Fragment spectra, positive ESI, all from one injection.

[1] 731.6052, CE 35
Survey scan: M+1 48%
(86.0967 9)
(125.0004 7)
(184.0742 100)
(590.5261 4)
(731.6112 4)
Composition C41H84N2O6P+; not identified further. Class: Sphingolipids. tR 7.5 min.
Peak formulas, by exact mass: m/z 86.0967 C5H12N+ | m/z 125.0004 C2H6O4P+ | m/z 184.0742 C12H10NO+ | m/z 590.5261 C34H73NO4P+ (loss of C7H11NO2) | m/z 731.6112 precursor

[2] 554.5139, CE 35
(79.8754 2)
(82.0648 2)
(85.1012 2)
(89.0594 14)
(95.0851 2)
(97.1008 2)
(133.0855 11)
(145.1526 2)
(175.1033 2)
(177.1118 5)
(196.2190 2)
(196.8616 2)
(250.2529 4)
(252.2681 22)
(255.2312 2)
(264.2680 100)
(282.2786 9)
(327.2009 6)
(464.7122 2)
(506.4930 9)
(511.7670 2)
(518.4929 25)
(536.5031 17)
Likely formula C34H67NO4 ([M+H]+, ion C34H68NO4+). tR 7.3 min.
Peak formulas, by exact mass: m/z 250.2529 C17H32N+ | m/z 252.2681 C17H34N+ | m/z 264.2680 C18H34N+ | m/z 282.2786 C18H36NO+ | m/z 506.4930 C33H64NO2+ (loss of CH4O2) | m/z 518.4929 C34H64NO2+ (loss of 2 H2O) | m/z 536.5031 C34H66NO3+ (loss of H2O)

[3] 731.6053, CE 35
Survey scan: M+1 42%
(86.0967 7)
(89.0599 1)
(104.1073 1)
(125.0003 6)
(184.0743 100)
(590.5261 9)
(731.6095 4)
Composition C41H84N2O6P+; not identified further. Class: Sphingolipids. tR 7.5 min.
Peak formulas, by exact mass: m/z 86.0967 C5H12N+ | m/z 125.0003 C2H6O4P+ | m/z 184.0743 C12H10NO+ | m/z 590.5261 C34H73NO4P+ (loss of C7H11NO2) | m/z 731.6095 precursor

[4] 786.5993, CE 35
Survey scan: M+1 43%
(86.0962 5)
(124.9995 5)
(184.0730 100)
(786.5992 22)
Composition C44H85NO8P+; not identified further. Class: Glycerophospholipids. tR 7.4 min.
Peak formulas, by exact mass: m/z 86.0962 C5H12N+ | m/z 124.9995 C2H6O4P+ | m/z 184.0730 C5H15NO4P+ | m/z 786.5992 precursor

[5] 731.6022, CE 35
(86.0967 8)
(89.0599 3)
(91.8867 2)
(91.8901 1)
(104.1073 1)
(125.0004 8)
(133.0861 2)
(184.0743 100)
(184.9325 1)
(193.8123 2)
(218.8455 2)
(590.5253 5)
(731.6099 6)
Composition C41H84N2O6P+; not identified further. tR 7.4 min.
Peak formulas, by exact mass: m/z 86.0967 C5H12N+ | m/z 125.0004 C2H6O4P+ | m/z 184.0743 C12H10NO+ | m/z 590.5253 C34H73NO4P+ (loss of C7H11NO2) | m/z 731.6099 precursor

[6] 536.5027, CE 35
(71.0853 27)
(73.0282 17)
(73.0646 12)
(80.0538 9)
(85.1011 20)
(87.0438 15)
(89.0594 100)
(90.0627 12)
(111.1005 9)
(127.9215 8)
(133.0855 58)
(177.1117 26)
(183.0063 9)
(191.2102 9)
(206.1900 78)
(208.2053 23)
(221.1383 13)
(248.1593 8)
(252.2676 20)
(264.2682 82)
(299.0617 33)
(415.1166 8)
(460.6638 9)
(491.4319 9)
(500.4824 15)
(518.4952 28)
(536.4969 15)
Likely formula C34H65NO3 ([M+H]+, ion C34H66NO3+). Class: Sphingolipids. tR 7.4 min.
Peak formulas, by exact mass: m/z 71.0853 C5H11+ | m/z 73.0282 C3H5O2+ | m/z 73.0646 C4H9O+ | m/z 85.1011 C6H13+ | m/z 87.0438 C4H7O2+ | m/z 206.1900 C14H24N+ | m/z 208.2053 C14H26N+ | m/z 252.2676 C17H34N+ | m/z 264.2682 C18H34N+ | m/z 500.4824 C34H62NO+ (loss of 2 H2O) | m/z 536.4969 precursor

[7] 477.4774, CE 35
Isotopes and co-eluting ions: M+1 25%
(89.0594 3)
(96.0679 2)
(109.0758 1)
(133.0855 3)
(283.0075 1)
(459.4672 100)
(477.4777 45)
Formula C31H60N2O ([M+H]+), rings plus double bonds: 3. No structure assigned. tR 7.4 min.
Peak formulas, by exact mass: m/z 459.4672 C31H59N2+ (loss of H2O) | m/z 477.4777 precursor

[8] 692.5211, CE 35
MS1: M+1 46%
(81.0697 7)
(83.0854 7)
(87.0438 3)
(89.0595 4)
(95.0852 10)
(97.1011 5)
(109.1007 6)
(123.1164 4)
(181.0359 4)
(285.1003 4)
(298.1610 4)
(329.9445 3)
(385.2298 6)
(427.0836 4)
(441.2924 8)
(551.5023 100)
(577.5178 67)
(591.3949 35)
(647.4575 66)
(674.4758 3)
Fragments are those of a phosphatidylethanolamine. Mass fits PE 32:0, C37H74NO8P, as [M+H]+. tR 7.4 min.
Peak formulas, by exact mass: m/z 81.0697 C6H9+ | m/z 83.0854 C6H11+ | m/z 95.0852 C7H11+ | m/z 97.1011 C7H13+ | m/z 109.1007 C8H13+ | m/z 123.1164 C9H15+ | m/z 551.5023 C35H67O4+ (loss of C2H8NO4P)

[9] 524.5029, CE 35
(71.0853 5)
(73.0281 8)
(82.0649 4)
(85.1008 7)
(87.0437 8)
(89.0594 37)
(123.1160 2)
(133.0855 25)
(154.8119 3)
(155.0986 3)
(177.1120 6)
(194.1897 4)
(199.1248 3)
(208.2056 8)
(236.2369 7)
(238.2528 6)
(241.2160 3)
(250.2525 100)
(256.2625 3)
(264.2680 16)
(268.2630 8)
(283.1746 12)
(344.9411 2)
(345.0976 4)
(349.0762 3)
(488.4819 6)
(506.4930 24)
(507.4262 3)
Likely formula C33H65NO3 ([M+H]+, ion C33H66NO3+). Class: Sphingolipids. tR 7.3 min.
Peak formulas, by exact mass: m/z 71.0853 C5H11+ | m/z 73.0281 C3H5O2+ | m/z 82.0649 C5H8N+ | m/z 85.1008 C6H13+ | m/z 87.0437 C4H7O2+ | m/z 194.1897 C13H24N+ | m/z 208.2056 C14H26N+ | m/z 236.2369 C16H30N+ | m/z 238.2528 C16H32N+ | m/z 250.2525 C17H32N+ | m/z 264.2680 C18H34N+ | m/z 268.2630 C17H34NO+ | m/z 488.4819 C33H62NO+ (loss of 2 H2O) | m/z 506.4930 C33H64NO2+ (loss of H2O)

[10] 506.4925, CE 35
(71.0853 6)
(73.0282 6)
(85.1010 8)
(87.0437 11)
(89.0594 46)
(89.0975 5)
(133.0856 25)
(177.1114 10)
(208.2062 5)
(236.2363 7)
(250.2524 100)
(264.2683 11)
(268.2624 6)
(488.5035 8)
Likely formula C33H65NO3 ([M+H-H2O]+, ion C33H64NO2+). Class: Sphingolipids. tR 7.3 min.
Peak formulas, by exact mass: m/z 71.0853 C5H11+ | m/z 73.0282 C3H5O2+ | m/z 85.1010 C6H13+ | m/z 87.0437 C4H7O2+ | m/z 208.2062 C14H26N+ | m/z 236.2363 C16H30N+ | m/z 250.2524 C17H32N+ | m/z 264.2683 C18H34N+ | m/z 268.2624 C17H34NO+

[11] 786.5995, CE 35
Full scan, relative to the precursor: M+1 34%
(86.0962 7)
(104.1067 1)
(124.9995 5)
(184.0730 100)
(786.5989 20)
Composition C44H85NO8P+; not identified further. Class: Glycerophospholipids. tR 7.3 min.
Peak formulas, by exact mass: m/z 86.0962 C5H12N+ | m/z 124.9995 C2H6O4P+ | m/z 184.0730 C5H15NO4P+ | m/z 786.5989 precursor

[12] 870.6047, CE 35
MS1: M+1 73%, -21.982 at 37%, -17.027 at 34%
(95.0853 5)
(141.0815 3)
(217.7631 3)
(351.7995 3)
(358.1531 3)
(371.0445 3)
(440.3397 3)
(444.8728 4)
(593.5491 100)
[M+NH4]+ of PI 35:0, C44H85O13P (rule-based lipid annotation). Only the total of carbons and double bonds is known. tR 7.4 min.
Peak formulas, by exact mass: m/z 95.0853 C7H11+ | m/z 593.5491 C38H73O4+

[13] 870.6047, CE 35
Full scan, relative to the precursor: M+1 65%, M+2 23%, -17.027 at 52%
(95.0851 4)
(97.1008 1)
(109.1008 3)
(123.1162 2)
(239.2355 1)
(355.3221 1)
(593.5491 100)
phosphatidylinositol; PI 35:0; C44H85O13P; [M+NH4]+. tR 7.3 min.
Peak formulas, by exact mass: m/z 95.0851 C7H11+ | m/z 593.5491 C38H73O4+

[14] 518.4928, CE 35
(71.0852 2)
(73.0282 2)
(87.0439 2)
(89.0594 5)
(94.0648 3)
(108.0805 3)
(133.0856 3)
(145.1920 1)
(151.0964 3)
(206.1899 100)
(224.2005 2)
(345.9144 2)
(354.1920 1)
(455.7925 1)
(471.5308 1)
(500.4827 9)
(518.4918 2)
Likely formula C34H65NO3 ([M+H-H2O]+, ion C34H64NO2+). Class: Fatty Acyls. tR 7.4 min.
Peak formulas, by exact mass: m/z 206.1899 C14H24N+ | m/z 500.4827 C34H62NO+ (loss of H2O) | m/z 518.4918 precursor

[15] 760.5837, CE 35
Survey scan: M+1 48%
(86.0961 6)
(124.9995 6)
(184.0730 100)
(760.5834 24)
Likely formula C42H82NO8P ([M+H]+, ion C42H83NO8P+). Class: Glycerophospholipids. tR 7.5 min.
Peak formulas, by exact mass: m/z 86.0961 C5H12N+ | m/z 124.9995 C2H6O4P+ | m/z 184.0730 C5H15NO4P+ | m/z 760.5834 precursor

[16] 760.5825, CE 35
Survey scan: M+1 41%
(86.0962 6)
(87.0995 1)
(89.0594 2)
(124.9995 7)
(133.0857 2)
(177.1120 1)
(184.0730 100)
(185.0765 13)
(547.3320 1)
phosphatidylcholine; PC 34:1; C42H82NO8P; [M+H]+. Only the total of carbons and double bonds is known. tR 7.3 min.
Peak formulas, by exact mass: m/z 86.0962 C5H12N+ | m/z 124.9995 C2H6O4P+ | m/z 184.0730 C5H15NO4P+

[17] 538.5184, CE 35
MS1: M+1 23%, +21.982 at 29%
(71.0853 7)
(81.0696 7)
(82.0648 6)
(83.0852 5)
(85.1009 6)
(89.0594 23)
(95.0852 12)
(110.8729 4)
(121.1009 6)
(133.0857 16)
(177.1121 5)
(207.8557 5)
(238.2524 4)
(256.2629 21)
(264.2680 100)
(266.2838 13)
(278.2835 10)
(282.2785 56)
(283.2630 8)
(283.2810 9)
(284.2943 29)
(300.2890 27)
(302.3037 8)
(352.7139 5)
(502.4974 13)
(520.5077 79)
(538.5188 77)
Head-group and chain ions give ceramide: Cer 18:1;O2/16:0, C34H67NO3, [M+H]+. tR 7.4 min.
Peak formulas, by exact mass: m/z 71.0853 C5H11+ | m/z 81.0696 C6H9+ | m/z 82.0648 C5H8N+ | m/z 83.0852 C6H11+ | m/z 85.1009 C6H13+ | m/z 95.0852 C7H11+ | m/z 121.1009 C9H13+ | m/z 256.2629 C16H34NO+ | m/z 264.2680 C18H34N+ | m/z 266.2838 C18H36N+ | m/z 278.2835 C19H36N+ | m/z 282.2785 C18H36NO+ | m/z 283.2630 C18H35O2+ | m/z 284.2943 C18H38NO+ | m/z 300.2890 C18H38NO2+ | m/z 302.3037 C18H40NO2+ | m/z 502.4974 C34H64NO+ (loss of 2 H2O) | m/z 520.5077 C34H66NO2+ (loss of H2O) | m/z 538.5188 precursor

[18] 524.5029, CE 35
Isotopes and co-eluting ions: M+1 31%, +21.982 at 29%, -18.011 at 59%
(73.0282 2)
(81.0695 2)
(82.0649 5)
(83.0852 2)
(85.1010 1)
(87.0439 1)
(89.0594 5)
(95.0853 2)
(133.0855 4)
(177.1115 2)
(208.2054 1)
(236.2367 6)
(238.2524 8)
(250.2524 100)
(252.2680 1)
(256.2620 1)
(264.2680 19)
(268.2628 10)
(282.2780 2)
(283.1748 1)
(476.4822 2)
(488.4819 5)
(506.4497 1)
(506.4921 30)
Likely formula C33H65NO3 ([M+H]+, ion C33H66NO3+). Class: Sphingolipids. tR 7.3 min.
Peak formulas, by exact mass: m/z 82.0649 C5H8N+ | m/z 236.2367 C16H30N+ | m/z 238.2524 C16H32N+ | m/z 250.2524 C17H32N+ | m/z 264.2680 C18H34N+ | m/z 268.2628 C17H34NO+ | m/z 488.4819 C33H62NO+ (loss of 2 H2O) | m/z 506.4921 C33H64NO2+ (loss of H2O)

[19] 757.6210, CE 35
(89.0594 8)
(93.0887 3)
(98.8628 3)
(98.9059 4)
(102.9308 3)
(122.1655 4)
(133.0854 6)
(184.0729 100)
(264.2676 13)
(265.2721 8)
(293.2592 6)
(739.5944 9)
Likely formula C43H85N2O6P ([M+H]+, ion C43H86N2O6P+). Class: Sphingolipids. tR 7.5 min.
Peak formulas, by exact mass: m/z 184.0729 C5H15NO4P+ | m/z 264.2676 C18H34N+

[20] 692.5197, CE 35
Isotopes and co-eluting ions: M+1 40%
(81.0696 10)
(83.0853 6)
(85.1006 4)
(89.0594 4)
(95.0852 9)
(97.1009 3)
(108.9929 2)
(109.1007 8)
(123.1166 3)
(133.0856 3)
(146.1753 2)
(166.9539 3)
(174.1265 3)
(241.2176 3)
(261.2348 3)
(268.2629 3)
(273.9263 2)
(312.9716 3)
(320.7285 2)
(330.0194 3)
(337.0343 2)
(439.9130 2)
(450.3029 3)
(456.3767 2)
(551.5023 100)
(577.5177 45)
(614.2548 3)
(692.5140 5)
phosphatidylethanolamine; PE 32:0; C37H74NO8P; [M+H]+. Sum composition; the individual chains are not resolved. tR 7.3 min.
Peak formulas, by exact mass: m/z 81.0696 C6H9+ | m/z 83.0853 C6H11+ | m/z 95.0852 C7H11+ | m/z 109.1007 C8H13+ | m/z 551.5023 C35H67O4+ (loss of C2H8NO4P) | m/z 692.5140 precursor

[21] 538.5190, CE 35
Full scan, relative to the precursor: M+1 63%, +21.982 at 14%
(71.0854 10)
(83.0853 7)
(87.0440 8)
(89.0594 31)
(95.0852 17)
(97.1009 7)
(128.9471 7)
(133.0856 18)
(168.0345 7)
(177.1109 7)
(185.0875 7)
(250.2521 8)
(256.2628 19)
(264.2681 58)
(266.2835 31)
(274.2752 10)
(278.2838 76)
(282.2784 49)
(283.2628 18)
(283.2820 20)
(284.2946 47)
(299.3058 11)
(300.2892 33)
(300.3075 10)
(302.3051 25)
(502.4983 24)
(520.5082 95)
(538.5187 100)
[M+H]+ of Cer 34:1;O2, C34H67NO3 (rule-based lipid annotation). tR 7.4 min.
Peak formulas, by exact mass: m/z 71.0854 C5H11+ | m/z 83.0853 C6H11+ | m/z 87.0440 C4H7O2+ | m/z 95.0852 C7H11+ | m/z 97.1009 C7H13+ | m/z 250.2521 C17H32N+ | m/z 256.2628 C16H34NO+ | m/z 264.2681 C18H34N+ | m/z 266.2835 C18H36N+ | m/z 278.2838 C19H36N+ | m/z 282.2784 C18H36NO+ | m/z 283.2628 C18H35O2+ | m/z 284.2946 C18H38NO+ | m/z 300.2892 C18H38NO2+ | m/z 302.3051 C18H40NO2+ | m/z 502.4983 C34H64NO+ (loss of 2 H2O) | m/z 520.5082 C34H66NO2+ (loss of H2O) | m/z 538.5187 precursor

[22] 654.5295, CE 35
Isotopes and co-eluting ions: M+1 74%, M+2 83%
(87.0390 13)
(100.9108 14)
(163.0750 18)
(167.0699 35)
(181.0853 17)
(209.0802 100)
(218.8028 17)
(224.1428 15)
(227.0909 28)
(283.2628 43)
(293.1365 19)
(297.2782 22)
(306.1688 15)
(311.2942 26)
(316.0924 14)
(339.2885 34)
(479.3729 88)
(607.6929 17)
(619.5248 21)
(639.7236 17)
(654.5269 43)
No confident match or formula. tR 7.3 min.

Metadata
Organism or sample type: Homo sapiens
MS platform: Obitrap ID-X Tribrid
Time: 219 days post-mortem
Material: tibial bone
Clinical group: deceased body donor
Method: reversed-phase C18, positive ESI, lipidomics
Decomposition stage: Skeletonised
Project: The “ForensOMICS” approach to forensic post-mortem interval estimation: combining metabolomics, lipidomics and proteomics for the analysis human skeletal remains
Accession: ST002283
